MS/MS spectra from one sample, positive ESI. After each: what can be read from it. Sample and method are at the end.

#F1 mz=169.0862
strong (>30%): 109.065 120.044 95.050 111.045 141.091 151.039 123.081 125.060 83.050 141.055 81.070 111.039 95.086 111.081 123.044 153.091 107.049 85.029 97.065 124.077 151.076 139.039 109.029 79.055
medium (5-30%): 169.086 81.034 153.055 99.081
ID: Fragments: 141.091 C8H13O2+, 123.081 C8H11O+, 109.065 C7H9O+, 95.050 C6H7O+. Ion C9H13O3+, likely [M+H]+ of C9H12O3; structure open. Observed at 42 s.

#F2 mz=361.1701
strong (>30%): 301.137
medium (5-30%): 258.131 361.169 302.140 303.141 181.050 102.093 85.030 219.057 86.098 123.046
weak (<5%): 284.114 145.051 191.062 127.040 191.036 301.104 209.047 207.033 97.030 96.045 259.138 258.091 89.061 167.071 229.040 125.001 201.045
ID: Unassigned. Observed at 43 s.

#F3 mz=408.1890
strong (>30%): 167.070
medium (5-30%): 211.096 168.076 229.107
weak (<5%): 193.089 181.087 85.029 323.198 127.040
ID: No annotation. Observed at 49 s.

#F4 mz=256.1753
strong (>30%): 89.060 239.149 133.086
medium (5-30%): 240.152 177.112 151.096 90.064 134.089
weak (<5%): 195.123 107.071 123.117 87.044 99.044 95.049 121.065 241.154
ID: Fragment formulas: 239.149 C10H23O6+, 177.112 C8H17O4+, 133.086 C6H13O3+, 89.060 C4H9O2+. C10H22O6, seen as [M+NH4]+; assigned to pentaethylene glycol, OCCOCCOCCOCCOCCO. Class: Organooxygen compounds. Observed at 53 s.
Candidates for C10H22O6 [M+NH4]+, with the chance of each: pentaethylene glycol, OCCOCCOCCOCCOCCO, p=0.91; not listed, p=0.09

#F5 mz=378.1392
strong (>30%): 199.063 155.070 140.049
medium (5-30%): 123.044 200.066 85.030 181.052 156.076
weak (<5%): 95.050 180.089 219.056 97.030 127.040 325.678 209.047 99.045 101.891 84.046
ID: The ion is C15H24NO10+. This ion alone may not settle the call. Observed at 53 s.

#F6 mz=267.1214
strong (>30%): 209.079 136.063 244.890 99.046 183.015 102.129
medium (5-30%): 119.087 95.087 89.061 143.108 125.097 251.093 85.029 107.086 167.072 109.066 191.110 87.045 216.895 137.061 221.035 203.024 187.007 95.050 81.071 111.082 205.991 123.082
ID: No annotation. Observed at 54 s.

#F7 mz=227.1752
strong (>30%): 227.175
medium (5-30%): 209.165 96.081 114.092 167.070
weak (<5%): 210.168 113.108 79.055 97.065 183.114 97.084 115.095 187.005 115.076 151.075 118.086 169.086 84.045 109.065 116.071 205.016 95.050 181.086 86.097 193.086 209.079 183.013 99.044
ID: Peaks explained: 209.165 C12H21N2O+, 114.092 C6H12NO+, 96.081 C6H10N+. The ion is C12H23N2O2+. Observed at 56 s.

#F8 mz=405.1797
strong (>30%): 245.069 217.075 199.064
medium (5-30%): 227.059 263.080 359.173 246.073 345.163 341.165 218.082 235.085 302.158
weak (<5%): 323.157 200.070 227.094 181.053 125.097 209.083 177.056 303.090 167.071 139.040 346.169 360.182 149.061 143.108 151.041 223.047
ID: Not annotated. Observed at 58 s.

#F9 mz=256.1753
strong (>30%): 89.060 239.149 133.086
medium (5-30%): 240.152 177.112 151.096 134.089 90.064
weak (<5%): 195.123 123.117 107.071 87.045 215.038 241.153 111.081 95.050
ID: Peaks explained: 239.149 C10H23O6+, 89.060 C4H9O2+. C10H22O6, seen as [M+NH4]+; assigned to pentaethylene glycol, OCCOCCOCCOCCOCCO. Class: Organooxygen compounds. Observed at 59 s.
Candidates for C10H22O6 [M+NH4]+, with the chance of each: pentaethylene glycol, OCCOCCOCCOCCOCCO, p=0.91; not listed, p=0.09

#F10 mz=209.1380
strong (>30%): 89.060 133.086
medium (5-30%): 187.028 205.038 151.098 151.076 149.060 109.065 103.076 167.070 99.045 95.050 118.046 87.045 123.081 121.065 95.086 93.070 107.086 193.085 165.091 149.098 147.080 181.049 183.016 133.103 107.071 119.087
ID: Fragments: 133.086 C6H13O3+, 109.065 C7H9O+, 103.076 C5H11O2+, 99.045 C5H7O2+, 95.050 C6H7O+, 89.060 C4H9O2+. Ion C9H21O5+, likely [M+H]+ of C9H20O5; structure open. Observed at 61 s.
Candidates for C9H20O5 [M+H]+, with the chance of each: COCCOCCOCCOCCO, p=0.28; 3-[2-[2-(2-hydroxyethoxy)ethoxy]ethoxy]propan-1-ol, OCCCOCCOCCOCCO (in silico), p=0.04; not listed, p=0.68

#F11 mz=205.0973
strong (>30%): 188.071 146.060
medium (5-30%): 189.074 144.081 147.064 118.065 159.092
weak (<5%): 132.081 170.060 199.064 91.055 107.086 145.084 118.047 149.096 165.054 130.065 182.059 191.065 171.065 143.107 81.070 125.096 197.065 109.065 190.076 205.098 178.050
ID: Main product ions: 188.071 C11H10NO2+, 146.060 C9H8NO+, 144.081 C10H10N+, 118.065 C8H8N+. C11H12N2O2, seen as [M+H]+. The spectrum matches Tryptophan, NC(Cc1c[nH]c2ccccc12)C(=O)O (MSI level 2). Ambiguous: O=C(O)CNCc1c[nH]c2ccccc12 fits too. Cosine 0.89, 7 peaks. Observed at 62 s.

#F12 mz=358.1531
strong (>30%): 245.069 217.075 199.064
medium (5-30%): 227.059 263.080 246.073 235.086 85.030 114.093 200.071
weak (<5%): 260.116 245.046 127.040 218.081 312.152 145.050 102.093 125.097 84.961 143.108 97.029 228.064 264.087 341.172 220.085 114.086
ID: Unassigned. Observed at 62 s.

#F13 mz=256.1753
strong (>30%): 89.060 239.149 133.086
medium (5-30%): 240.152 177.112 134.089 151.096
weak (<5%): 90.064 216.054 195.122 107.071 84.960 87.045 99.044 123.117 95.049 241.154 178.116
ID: Fragments: 239.149 C10H23O6+, 177.112 C8H17O4+, 133.086 C6H13O3+, 89.060 C4H9O2+. C10H22O6, seen as [M+NH4]+; assigned to pentaethylene glycol, OCCOCCOCCOCCOCCO. Class: Organooxygen compounds. Observed at 65 s.
Candidates for C10H22O6 [M+NH4]+, with the chance of each: pentaethylene glycol, OCCOCCOCCOCCOCCO, p=0.91; not listed, p=0.09

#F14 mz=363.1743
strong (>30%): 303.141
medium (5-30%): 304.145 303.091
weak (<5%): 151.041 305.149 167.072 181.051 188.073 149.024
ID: Unassigned. Observed at 65 s.

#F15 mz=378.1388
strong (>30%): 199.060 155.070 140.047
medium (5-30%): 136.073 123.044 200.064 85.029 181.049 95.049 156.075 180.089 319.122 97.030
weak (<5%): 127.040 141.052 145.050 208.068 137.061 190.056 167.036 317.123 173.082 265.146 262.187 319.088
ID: Main product ions: 199.060 C9H11O5+, 181.049 C9H9O4+, 155.070 C8H11O3+, 123.044 C7H7O2+, 95.049 C6H7O+, 85.029 C4H5O2+. Glucosyringic acid, COc1cc(C(=O)O)cc(OC)c1OC1OC(CO)C(O)C(O)C1O or a close isomer (C15H20O10, [M+NH4]+). Observed at 66 s.
Candidates for C15H20O10 [M+NH4]+, with the chance of each: Glucosyringic acid, COc1cc(C(=O)O)cc(OC)c1OC1OC(CO)C(O)C(O)C1O, p=0.40; Benzoic acid + 1O, 2MeO, O-Hex, COc1cc(C(=O)OC2OC(CO)C(O)C(O)C2O)cc(OC)c1O, p=0.12; not listed, p=0.48

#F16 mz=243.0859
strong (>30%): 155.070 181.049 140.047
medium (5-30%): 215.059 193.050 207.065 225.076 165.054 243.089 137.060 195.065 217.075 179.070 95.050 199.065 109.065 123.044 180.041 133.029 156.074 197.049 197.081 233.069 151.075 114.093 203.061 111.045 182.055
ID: Fragments: 193.050 C10H9O4+, 181.049 C9H9O4+, 155.070 C8H11O3+. Ion C11H15O6+, likely [M+H]+ of C11H14O6; structure open. Class: Organooxygen compounds. Observed at 73 s.
Candidates for C11H14O6 [M+H]+, with the chance of each: 2,3-dihydroxy-1-(4-hydroxy-3,5-dimethoxyphenyl)propan-1-one, COc1cc(C(=O)C(O)CO)cc(OC)c1O, p=0.48; methyl 2-hydroxy-2-(4-hydroxy-3,5-dimethoxyphenyl)acetate, COC(=O)C(O)c1cc(OC)c(O)c(OC)c1, p=0.04; not listed, p=0.48

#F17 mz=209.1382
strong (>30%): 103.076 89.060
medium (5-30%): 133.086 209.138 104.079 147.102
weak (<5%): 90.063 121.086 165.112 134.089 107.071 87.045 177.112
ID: The ion is C9H21O5+. Class: Organooxygen compounds. Observed at 73 s.

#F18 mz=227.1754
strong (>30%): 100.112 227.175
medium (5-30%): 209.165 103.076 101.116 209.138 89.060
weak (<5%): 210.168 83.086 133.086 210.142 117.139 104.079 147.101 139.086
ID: Peaks explained: 209.165 C12H21N2O+, 103.076 C5H11O2+, 100.112 C6H14N+, 83.086 C6H11+. The ion is C12H23N2O2+. Observed at 74 s.

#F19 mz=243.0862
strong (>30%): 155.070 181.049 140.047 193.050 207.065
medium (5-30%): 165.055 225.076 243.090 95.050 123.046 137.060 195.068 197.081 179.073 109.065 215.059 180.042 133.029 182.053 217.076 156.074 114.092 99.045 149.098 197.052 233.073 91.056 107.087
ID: Main product ions: 181.049 C9H9O4+, 155.070 C8H11O3+. Ion C11H15O6+, likely [M+H]+ of C11H14O6; structure open. Class: Organooxygen compounds. Observed at 78 s.
Candidates for C11H14O6 [M+H]+, with the chance of each: 2,3-dihydroxy-1-(4-hydroxy-3,5-dimethoxyphenyl)propan-1-one, COc1cc(C(=O)C(O)CO)cc(OC)c1O, p=0.48; methyl 2-hydroxy-2-(4-hydroxy-3,5-dimethoxyphenyl)acetate, COC(=O)C(O)c1cc(OC)c(O)c(OC)c1, p=0.04; not listed, p=0.48

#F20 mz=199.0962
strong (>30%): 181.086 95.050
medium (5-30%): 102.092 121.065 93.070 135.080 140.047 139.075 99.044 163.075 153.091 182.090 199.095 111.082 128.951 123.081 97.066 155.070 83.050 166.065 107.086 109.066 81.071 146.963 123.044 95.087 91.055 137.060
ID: Fragments: 181.086 C10H13O3+, 95.050 C6H7O+. The ion is C10H15O4+. Observed at 78 s.

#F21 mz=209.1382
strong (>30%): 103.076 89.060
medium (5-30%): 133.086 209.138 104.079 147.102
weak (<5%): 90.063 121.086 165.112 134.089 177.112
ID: Assigned ions: 133.086 C6H13O3+, 103.076 C5H11O2+, 89.060 C4H9O2+. The ion is C9H21O5+. Observed at 79 s.

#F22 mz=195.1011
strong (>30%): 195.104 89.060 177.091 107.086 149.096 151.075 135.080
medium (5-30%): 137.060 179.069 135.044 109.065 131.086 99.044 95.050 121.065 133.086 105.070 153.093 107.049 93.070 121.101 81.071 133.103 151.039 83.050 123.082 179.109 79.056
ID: Unassigned. Observed at 83 s.

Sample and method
Source given for the study: environmental samples
Mass spectrometer: Q Exactive
Preparation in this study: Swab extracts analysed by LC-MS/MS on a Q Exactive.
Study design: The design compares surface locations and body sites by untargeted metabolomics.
This injection: material: car surface swab; area: Driver
Study: MS Human habitat Group 3
